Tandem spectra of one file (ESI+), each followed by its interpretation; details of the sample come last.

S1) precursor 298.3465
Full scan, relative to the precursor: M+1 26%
strong (>30%): 298.3465 [C20H44N+ precursor]
medium (5-30%): 57.0707 [C4H9+] 71.0863 [C5H11+] 186.2216 [C12H28N+]
weak (<5%): 52.0077 67.0549 68.0306 69.0706 [C5H9+] 81.0706 85.1017 102.1279 [C6H16N+] 185.2085
Interpretation: The ion is C20H44N+. Likely class: Organonitrogen compounds. Estimated probability 1.00. RT 730 s. CE 60.

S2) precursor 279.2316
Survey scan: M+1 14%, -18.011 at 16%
strong (>30%): 67.0550 [C5H7+] 81.0705 [C6H9+] 95.0860 [C7H11+]
medium (5-30%): 55.0552 [C4H7+] 65.0393 [C5H5+] 69.0707 [C5H9+] 79.0548 [C6H7+] 91.0547 [C7H7+] 93.0703 [C7H9+] 107.0858 [C8H11+] 109.1014 [C8H13+] 149.0230
weak (<5%): 121.1015 [C9H13+] 123.1168
Interpretation: The ion is C18H31O2+. Likely class: Fatty Acyls. Estimated probability 1.00. RT 731 s. CE 60.

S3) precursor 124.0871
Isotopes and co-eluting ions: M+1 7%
strong (>30%): 124.0871 [C6H10N3+ precursor]
medium (5-30%): 83.0610 [C4H7N2+ (C2H3N lost)]
weak (<5%): 52.0256 56.0504 66.0346 [C4H4N+ (C2H6N2 lost)] 80.0501 [C5H6N+ (CH4N2 lost)] 84.0450 96.0449 107.0606 [C6H7N2+ (NH3 lost)]
Interpretation: The ion is C6H10N3+. Estimated probability 1.00. RT 733 s. CE 60.

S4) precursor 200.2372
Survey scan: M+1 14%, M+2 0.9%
strong (>30%): 200.2371 [C13H30N+ precursor]
medium (5-30%): 57.0708 [C4H9+] 116.1436 [C7H18N+ (C6H12 lost)]
weak (<5%): 85.1019 [C6H13+] 114.1279 [C7H16N+ (C6H14 lost)] 133.0507
Interpretation: The ion is C13H30N+. Likely class: Organonitrogen compounds. Estimated probability 1.00. RT 735 s. CE 60.

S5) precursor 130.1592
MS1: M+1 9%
strong (>30%): 130.1591 [C8H20N+ precursor]
medium (5-30%): 57.0707 [C4H9+ (C4H11N lost)]
weak (<5%): 87.0046 113.9637
Interpretation: The ion is C8H20N+. Likely class: Organonitrogen compounds. Estimated probability 0.92. RT 737 s. CE 60.

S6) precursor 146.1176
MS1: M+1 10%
strong (>30%): 64.9281 73.0292 [C3H5O2+ (C4H11N lost)]
medium (5-30%): 62.9298 72.0815 [C4H10N+ (C3H6O2 lost)] 74.0972 [C4H12N+ (C3H4O2 lost)] 100.1125 [C6H14N+ (CH2O2 lost)] 123.9646 146.1176 [C7H16NO2+ precursor]
weak (<5%): 58.0660
Interpretation: The ion is C7H16NO2+. Estimated probability 1.00. RT 737 s. CE 60.

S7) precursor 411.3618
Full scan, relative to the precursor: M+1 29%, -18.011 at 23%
strong (>30%): 55.0551 [C4H7+] 67.0551 [C5H7+] 69.0706 [C5H9+] 79.0549 [C6H7+] 81.0705 [C6H9+] 91.0547 [C7H7+] 93.0704 [C7H9+] 95.0861 [C7H11+] 105.0703 [C8H9+] 107.0859 [C8H11+] 109.1015 [C8H13+] 119.0857 [C9H11+] 121.1013 [C9H13+]
medium (5-30%): 133.1011 [C10H13+]
Interpretation: The ion is C29H47O+. Estimated probability 1.00. RT 737 s. CE 60.

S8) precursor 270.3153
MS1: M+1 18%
strong (>30%): 270.3153 [C18H40N+ precursor]
medium (5-30%): 57.0708 [C4H9+] 186.2217 [C12H28N+ (C6H12 lost)]
weak (<5%): 83.9190 85.1018 [C6H13+] 102.1279 [C6H16N+] 184.2060 [C12H26N+ (C6H14 lost)]
Interpretation: The ion is C18H40N+. Likely class: Organonitrogen compounds. Estimated probability 1.00. RT 739 s. CE 60.

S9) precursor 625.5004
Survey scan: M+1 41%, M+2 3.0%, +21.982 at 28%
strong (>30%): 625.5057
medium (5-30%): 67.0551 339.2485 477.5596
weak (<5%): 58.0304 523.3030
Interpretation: Not annotated. RT 739 s. CE 60.

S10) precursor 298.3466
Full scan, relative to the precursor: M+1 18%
strong (>30%): 57.0707 [C4H9+] 298.3467 [C20H44N+ precursor]
medium (5-30%): 71.0863 [C5H11+] 186.2214 [C12H28N+]
weak (<5%): 53.0604 55.0550 102.1280 [C6H16N+] 257.1151
Interpretation: The ion is C20H44N+. Likely class: Organonitrogen compounds. Estimated probability 1.00. RT 741 s. CE 60.

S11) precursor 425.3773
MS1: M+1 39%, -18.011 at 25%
strong (>30%): 55.0550 [C4H7+] 67.0550 [C5H7+] 69.0706 [C5H9+] 79.0548 [C6H7+] 81.0705 [C6H9+] 91.0546 [C7H7+] 93.0704 [C7H9+] 95.0860 [C7H11+] 105.0700 [C8H9+] 107.0858 [C8H11+] 109.1016 [C8H13+] 119.0859 [C9H11+] 121.1015 [C9H13+] 133.1012 [C10H13+]
Interpretation: The ion is C30H49O+. Estimated probability 1.00. RT 741 s. CE 60.

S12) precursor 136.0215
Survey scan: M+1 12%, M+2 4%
strong (>30%): 136.0215 [C7H6NS+ precursor]
medium (5-30%): 109.0110 [C6H5S+ (HCN lost)]
weak (<5%): 53.0395 65.0393 [C5H5+ (C2HNS lost)] 91.0549 95.0496 110.0145 121.0889
Interpretation: The ion is C7H6NS+. Likely class: Benzothiazoles. Estimated probability 1.00. RT 744 s. CE 60.

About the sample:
Species: Rattus norvegicus
Mass spectrometer: Thermo Q Exactive Orbitrap
Sample metadata: time: 2 weeks; health: CCl4-induced liver fibrosis; dose: 100 mg/kg body weight; material: feces; concentration: 100 mg/kg (body weight); treatment: 40% CCl4 + corn oil(Two times each week)
Project: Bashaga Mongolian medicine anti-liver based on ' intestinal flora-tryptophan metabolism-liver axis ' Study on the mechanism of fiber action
